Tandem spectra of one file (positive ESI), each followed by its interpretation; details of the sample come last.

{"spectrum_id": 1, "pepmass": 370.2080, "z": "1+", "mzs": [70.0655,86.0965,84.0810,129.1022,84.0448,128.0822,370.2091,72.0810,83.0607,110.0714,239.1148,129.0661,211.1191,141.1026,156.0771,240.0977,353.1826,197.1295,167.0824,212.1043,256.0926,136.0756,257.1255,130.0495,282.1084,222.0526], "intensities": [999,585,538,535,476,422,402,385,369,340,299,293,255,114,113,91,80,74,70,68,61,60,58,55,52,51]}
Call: Composition C16H28N5O5+; not identified further. This ion alone may not settle the call. Eluted at 0.6 min.

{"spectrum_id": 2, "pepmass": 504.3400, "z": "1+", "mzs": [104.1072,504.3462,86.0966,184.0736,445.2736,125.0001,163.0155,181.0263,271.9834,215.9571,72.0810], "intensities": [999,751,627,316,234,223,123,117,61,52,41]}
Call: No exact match. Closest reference: LPC O-16:1 ([M+Na]+ 502.3268), shifted by +2.0157 (+H2). 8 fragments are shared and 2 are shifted. So [M+Na]+ of C24H52NO6P. The scaffold is a hypothesis. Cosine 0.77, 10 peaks. Eluted at 6.2 min.

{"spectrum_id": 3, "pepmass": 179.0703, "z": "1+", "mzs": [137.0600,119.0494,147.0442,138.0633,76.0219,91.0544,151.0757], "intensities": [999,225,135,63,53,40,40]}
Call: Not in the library, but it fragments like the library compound (O=C1CCc2ccc(O)cc2O1) offset by +14.0157 = +CH2. (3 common, 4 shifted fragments) That gives C10H10O3 ([M+H]+). Suggests one more CH2 (methylated form or homolog). The scaffold is a hypothesis. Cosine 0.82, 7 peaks. Eluted at 0.5 min.

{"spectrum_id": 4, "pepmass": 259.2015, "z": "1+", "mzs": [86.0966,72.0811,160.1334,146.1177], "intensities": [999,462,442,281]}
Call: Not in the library, but it fragments like H-Leu-Ile-OH (CCC(C)C(NC(=O)C(N)CC(C)C)C(=O)O) offset by +14.0157 = +CH2. (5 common, 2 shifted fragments) Ion C13H27N2O3+, neutral C13H26N2O3. Suggests one more CH2 (methylated form or homolog). Eluted at 3.1 min.

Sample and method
Source: Mus musculus
Mass spectrometer: Q Exactive
Method: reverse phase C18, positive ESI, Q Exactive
Extract: methanol-water (1:1)
Project: ABX 3D Mouse Plates 1-16
Keywords: 3DMouse
